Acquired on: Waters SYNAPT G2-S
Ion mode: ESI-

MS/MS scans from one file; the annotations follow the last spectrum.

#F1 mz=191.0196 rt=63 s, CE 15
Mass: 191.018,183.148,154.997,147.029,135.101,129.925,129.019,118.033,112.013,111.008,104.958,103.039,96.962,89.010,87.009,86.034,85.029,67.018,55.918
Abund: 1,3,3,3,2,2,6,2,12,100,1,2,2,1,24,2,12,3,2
ion: precursor,-,-,C5H7O5-,-,-,C5H5O4-,-,-,C5H3O3-,-,-,-,-,C3H3O3-,-,C4H5O2-,C4H3O-,-
#F2 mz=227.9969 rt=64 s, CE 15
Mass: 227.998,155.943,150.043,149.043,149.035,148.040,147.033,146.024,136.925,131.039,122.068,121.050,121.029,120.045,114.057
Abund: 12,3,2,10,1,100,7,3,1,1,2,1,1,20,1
ion: precursor,-,-,-,-,C8H6NO2-,-,-,-,-,-,-,-,C7H6NO-,-
#F3 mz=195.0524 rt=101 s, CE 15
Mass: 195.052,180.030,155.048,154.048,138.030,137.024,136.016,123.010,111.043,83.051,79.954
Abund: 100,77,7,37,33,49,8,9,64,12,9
ion: precursor,-,C6H7N2O3-,-,C5H4N3O2-,-,-,-,-,C5H7O-,-
#F4 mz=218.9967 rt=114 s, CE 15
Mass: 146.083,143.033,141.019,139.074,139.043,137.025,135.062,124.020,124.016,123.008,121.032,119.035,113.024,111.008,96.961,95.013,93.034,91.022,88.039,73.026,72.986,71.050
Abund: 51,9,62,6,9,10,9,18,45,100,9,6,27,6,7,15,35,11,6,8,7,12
ion: -,-,C6H5O4-,-,-,C7H5O3-,-,-,-,-,-,C4H7O4-,C5H5O3-,C5H3O3-,HO4S-,C5H3O2-,C6H5O-,-,-,-,-,C4H7O-
#F5 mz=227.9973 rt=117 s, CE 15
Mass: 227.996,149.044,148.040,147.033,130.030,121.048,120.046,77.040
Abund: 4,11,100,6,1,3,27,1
ion: precursor,-,C8H6NO2-,-,-,-,C7H6NO-,-
#F6 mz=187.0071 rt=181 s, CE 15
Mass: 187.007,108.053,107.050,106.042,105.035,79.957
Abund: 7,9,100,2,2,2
ion: precursor,-,C7H7O-,-,-,-
#F7 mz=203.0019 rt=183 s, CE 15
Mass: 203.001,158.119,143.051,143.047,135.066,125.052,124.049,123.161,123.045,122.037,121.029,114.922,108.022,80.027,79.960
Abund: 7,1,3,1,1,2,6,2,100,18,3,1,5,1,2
ion: precursor,-,-,-,-,-,-,-,C7H7O2-,-,-,-,-,-,-
#F8 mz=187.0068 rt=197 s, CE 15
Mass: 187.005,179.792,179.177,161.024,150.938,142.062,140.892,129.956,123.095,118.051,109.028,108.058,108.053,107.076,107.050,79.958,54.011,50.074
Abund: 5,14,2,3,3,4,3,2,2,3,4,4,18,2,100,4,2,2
ion: precursor,-,-,-,-,-,-,-,-,-,-,-,-,-,C7H7O-,-,-,-
#F9 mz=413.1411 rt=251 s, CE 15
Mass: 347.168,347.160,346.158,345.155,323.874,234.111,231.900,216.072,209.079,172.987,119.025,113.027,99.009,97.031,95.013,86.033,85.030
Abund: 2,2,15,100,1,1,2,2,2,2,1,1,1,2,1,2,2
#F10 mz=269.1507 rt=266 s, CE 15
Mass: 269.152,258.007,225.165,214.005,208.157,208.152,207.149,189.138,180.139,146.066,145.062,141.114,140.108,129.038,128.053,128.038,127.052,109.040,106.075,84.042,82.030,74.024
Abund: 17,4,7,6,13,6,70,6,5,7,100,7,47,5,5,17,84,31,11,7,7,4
ion: precursor,-,-,-,-,-,C12H19N2O-,C12H17N2-,C11H18NO-,-,C5H9N2O3-,-,C8H14NO-,-,-,-,C5H7N2O2-,C5H5N2O-,-,-,C4H4NO-,C2H4NO2-
#F11 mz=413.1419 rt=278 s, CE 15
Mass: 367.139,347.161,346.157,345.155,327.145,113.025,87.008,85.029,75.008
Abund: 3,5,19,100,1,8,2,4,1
ion: -,-,-,-,-,C5H5O3-,-,C4H5O2-,-
#F12 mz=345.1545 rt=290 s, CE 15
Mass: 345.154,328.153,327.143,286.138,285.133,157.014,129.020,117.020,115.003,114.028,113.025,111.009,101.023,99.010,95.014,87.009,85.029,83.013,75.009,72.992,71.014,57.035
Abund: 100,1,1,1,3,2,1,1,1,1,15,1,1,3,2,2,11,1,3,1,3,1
ion: precursor,-,C16H23O7-,-,C14H21O6-,C6H5O5-,C5H5O4-,C4H5O4-,C4H3O4-,-,C5H5O3-,-,-,C4H3O3-,C5H3O2-,C3H3O3-,C4H5O2-,C4H3O2-,C2H3O3-,C2HO3-,C3H3O2-,C3H5O-
#F13 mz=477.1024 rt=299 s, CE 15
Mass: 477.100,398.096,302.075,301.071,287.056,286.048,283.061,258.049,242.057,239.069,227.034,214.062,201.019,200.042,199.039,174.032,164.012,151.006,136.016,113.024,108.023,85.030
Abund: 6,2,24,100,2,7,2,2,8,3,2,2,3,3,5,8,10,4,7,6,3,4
ion: precursor,-,-,C16H13O6-,-,-,-,-,-,-,-,-,-,-,C12H7O3-,-,-,-,-,C5H5O3-,-,C4H5O2-
#F14 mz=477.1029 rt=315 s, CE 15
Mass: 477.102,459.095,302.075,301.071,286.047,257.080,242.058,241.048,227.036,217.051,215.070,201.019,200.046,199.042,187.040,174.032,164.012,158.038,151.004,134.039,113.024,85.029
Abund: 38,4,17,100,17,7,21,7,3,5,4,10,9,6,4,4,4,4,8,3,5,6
ion: precursor,C22H19O11-,-,C16H13O6-,-,C15H13O4-,-,-,-,C12H9O4-,C13H11O3-,-,-,C12H7O3-,C11H7O3-,-,-,-,-,-,C5H5O3-,C4H5O2-
#F15 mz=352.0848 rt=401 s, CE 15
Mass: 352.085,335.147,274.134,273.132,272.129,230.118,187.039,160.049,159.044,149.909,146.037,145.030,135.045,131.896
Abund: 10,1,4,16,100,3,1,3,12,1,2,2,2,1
ion: precursor,-,-,-,C16H18NO3-,-,-,-,C10H7O2-,-,-,-,-,-
#F16 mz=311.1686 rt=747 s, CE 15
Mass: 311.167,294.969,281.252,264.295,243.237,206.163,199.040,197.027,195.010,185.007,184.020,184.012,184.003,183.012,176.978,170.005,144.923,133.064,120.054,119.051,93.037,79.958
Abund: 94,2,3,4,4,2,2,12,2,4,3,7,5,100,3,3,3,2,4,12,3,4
ion: precursor,-,-,-,-,-,-,C9H9O3S-,-,-,-,-,-,C8H7O3S-,-,-,-,-,-,C8H7O-,-,-
#F17 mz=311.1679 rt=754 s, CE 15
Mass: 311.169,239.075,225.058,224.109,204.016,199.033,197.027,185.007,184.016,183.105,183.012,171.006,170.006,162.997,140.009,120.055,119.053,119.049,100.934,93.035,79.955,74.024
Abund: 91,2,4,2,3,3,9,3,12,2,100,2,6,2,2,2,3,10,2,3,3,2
ion: precursor,-,-,-,-,-,C9H9O3S-,-,-,-,C8H7O3S-,-,-,-,-,-,-,C8H7O-,-,-,-,-
#F18 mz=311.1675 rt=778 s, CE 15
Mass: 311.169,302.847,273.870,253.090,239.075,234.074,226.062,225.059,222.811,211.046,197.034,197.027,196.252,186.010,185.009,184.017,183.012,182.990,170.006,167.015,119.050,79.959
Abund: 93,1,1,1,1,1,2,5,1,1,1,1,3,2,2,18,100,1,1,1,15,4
ion: precursor,-,-,-,-,-,-,C11H13O3S-,-,-,-,-,-,-,-,-,C8H7O3S-,-,-,-,C8H7O-,-
#F19 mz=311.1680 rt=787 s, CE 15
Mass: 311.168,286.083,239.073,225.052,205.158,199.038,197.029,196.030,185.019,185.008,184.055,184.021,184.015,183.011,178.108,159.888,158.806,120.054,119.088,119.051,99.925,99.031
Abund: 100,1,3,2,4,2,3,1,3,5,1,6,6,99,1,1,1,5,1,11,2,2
ion: precursor,-,-,-,-,-,-,-,-,-,-,-,-,C8H7O3S-,-,-,-,-,-,C8H7O-,-,-

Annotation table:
F1 (191.0196): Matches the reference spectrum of Citric acid. Formula C6H8O7, ion [M-H]-, structure O=C(O)CC(O)(CC(=O)O)C(=O)O. Class: Organic acids and derivatives / Carboxylic acids and derivatives.
F2 (227.9969): Ion C8H6NO5S-, likely [M-H]- of C8H7NO5S; structure open.
Structure candidates for C8H7NO5S [M-H]-, most likely first: (2-oxo-1,3-dihydroindol-5-yl) hydrogen sulfate, O=C1Cc2cc(OS(=O)(=O)O)ccc2N1 (22%) | (5-hydroxy-1H-indol-6-yl) hydrogen sulfate, O=S(=O)(O)Oc1cc2[nH]ccc2cc1O (7%) | O=C1Cc2ccc(OS(=O)(=O)O)cc2N1 (in silico) (4%) | not listed (67%)
F3 (195.0524): Ion C7H7N4O3-, likely [M-H]- of C7H8N4O3; structure open. Likely class: Imidazopyrimidines.
Structure candidates for C7H8N4O3 [M-H]-, most likely first: 1,3-dimethyluric acid, Cn1c(=O)c2[nH]c(=O)[nH]c2n(C)c1=O (26%) | 6,8-dihydroxy-3,7-dimethylpurin-2-one, Cn1c(=O)[nH]c(=O)c2c1[nH]c(=O)n2C (14%) | 1,7-dimethyluric acid, Cn1c(=O)[nH]c2[nH]c(=O)n(C)c2c1=O (14%) | not listed (46%)
F4 (218.9967): Ion C7H7O6S-, likely [M-H]- of C7H8O6S; structure open.
F5 (227.9973): Ion C8H6NO5S-, likely [M-H]- of C8H7NO5S; structure open.
Structure candidates for C8H7NO5S [M-H]-, most likely first: (2-oxo-1,3-dihydroindol-5-yl) hydrogen sulfate, O=C1Cc2cc(OS(=O)(=O)O)ccc2N1 (22%) | (5-hydroxy-1H-indol-6-yl) hydrogen sulfate, O=S(=O)(O)Oc1cc2[nH]ccc2cc1O (7%) | O=C1Cc2ccc(OS(=O)(=O)O)cc2N1 (in silico) (4%) | not listed (67%)
F6 (187.0071): Ion formula C7H7O4S-; adduct and structure open. Likely class: Organic sulfuric acids and derivatives.
F7 (203.0019): Ion C7H7O5S-, likely [M-H]- of C7H8O5S; structure open. Likely class: Organic sulfuric acids and derivatives.
Structure candidates for C7H8O5S [M-H]-, most likely first: 2-Methoxyphenol sulfate, COc1ccccc1OS(=O)(=O)O (26%) | 3-Methoxyphenol sulfate, COc1cccc(OS(=O)(=O)O)c1 (7%) | not listed (67%)
F8 (187.0068): Ion C7H7O4S-, likely [M-H]- of C7H8O4S; structure open. Likely class: Organic sulfuric acids and derivatives.
Structure candidates for C7H8O4S [M-H]-, most likely first: (3-methylphenyl) hydrogen sulfate, Cc1cccc(OS(=O)(=O)O)c1 (6%) | p-Cresol sulfate, Cc1ccc(OS(=O)(=O)O)cc1 (6%) | not listed (88%)
F9 (413.1411): Ion formula C17H26NaO10-; adduct and structure open. This ion alone may not settle the call.
F10 (269.1507): Ion C13H21N2O4-, likely [M-H]- of C13H22N2O4; structure open. Likely class: Carboxylic acids and derivatives.
F11 (413.1419): Ion formula C17H26NaO10-; adduct and structure open. This ion alone may not settle the call.
F12 (345.1545): Ion formula C16H25O8-; adduct and structure open.
F13 (477.1024): Ion C22H21O12-, likely [M-H]- of C22H22O12; structure open. Likely class: Flavonoids.
Structure candidates for C22H22O12 [M-H]-, most likely first: Hesperetin 7-O-glucuronide, COc1ccc(C2CC(=O)c3c(O)cc(OC4OC(C(=O)O)C(O)C(O)C4O)cc3O2)cc1O (10%) | not listed (90%)
F14 (477.1029): Ion C22H21O12-, likely [M-H]- of C22H22O12; structure open.
Structure candidates for C22H22O12 [M-H]-, most likely first: Hesperetin 7-O-glucuronide, COc1ccc(C2CC(=O)c3c(O)cc(OC4OC(C(=O)O)C(O)C(O)C4O)cc3O2)cc1O (10%) | not listed (90%)
F15 (352.0848): Ion C16H18NO6S-, likely [M-H]- of C16H19NO6S; structure open.
F16 (311.1686): Ion C17H27O3S-, likely [M-H]- of C17H28O3S; structure open. Likely class: Benzene and substituted derivatives.
Structure candidates for C17H28O3S [M-H]-, most likely first: 4-undecan-3-ylbenzenesulfonic acid, CCCCCCCCC(CC)c1ccc(S(=O)(=O)O)cc1 (13%) | 4-undecan-6-ylbenzenesulfonic acid, CCCCCC(CCCCC)c1ccc(S(=O)(=O)O)cc1 (11%) | C11-LAS, CCCCCCC(CCCC)c1ccc(S(=O)(=O)O)cc1 (7%) | 4-undecan-2-ylbenzenesulfonic acid, CCCCCCCCCC(C)c1ccc(S(=O)(=O)O)cc1 (7%) | not listed (62%)
F17 (311.1679): Ion C17H27O3S-, likely [M-H]- of C17H28O3S; structure open. Likely class: Benzene and substituted derivatives.
Structure candidates for C17H28O3S [M-H]-, most likely first: 4-undecan-3-ylbenzenesulfonic acid, CCCCCCCCC(CC)c1ccc(S(=O)(=O)O)cc1 (13%) | 4-undecan-6-ylbenzenesulfonic acid, CCCCCC(CCCCC)c1ccc(S(=O)(=O)O)cc1 (11%) | C11-LAS, CCCCCCC(CCCC)c1ccc(S(=O)(=O)O)cc1 (7%) | 4-undecan-2-ylbenzenesulfonic acid, CCCCCCCCCC(C)c1ccc(S(=O)(=O)O)cc1 (7%) | not listed (62%)
F18 (311.1675): Ion C17H27O3S-, likely [M-H]- of C17H28O3S; structure open. Likely class: Benzene and substituted derivatives.
Structure candidates for C17H28O3S [M-H]-, most likely first: 4-undecan-3-ylbenzenesulfonic acid, CCCCCCCCC(CC)c1ccc(S(=O)(=O)O)cc1 (13%) | 4-undecan-6-ylbenzenesulfonic acid, CCCCCC(CCCCC)c1ccc(S(=O)(=O)O)cc1 (11%) | C11-LAS, CCCCCCC(CCCC)c1ccc(S(=O)(=O)O)cc1 (7%) | 4-undecan-2-ylbenzenesulfonic acid, CCCCCCCCCC(C)c1ccc(S(=O)(=O)O)cc1 (7%) | not listed (62%)
F19 (311.1680): Ion C17H27O3S-, likely [M-H]- of C17H28O3S; structure open. Likely class: Benzene and substituted derivatives.
Structure candidates for C17H28O3S [M-H]-, most likely first: 4-undecan-3-ylbenzenesulfonic acid, CCCCCCCCC(CC)c1ccc(S(=O)(=O)O)cc1 (13%) | 4-undecan-6-ylbenzenesulfonic acid, CCCCCC(CCCCC)c1ccc(S(=O)(=O)O)cc1 (11%) | C11-LAS, CCCCCCC(CCCC)c1ccc(S(=O)(=O)O)cc1 (7%) | 4-undecan-2-ylbenzenesulfonic acid, CCCCCCCCCC(C)c1ccc(S(=O)(=O)O)cc1 (7%) | not listed (62%)
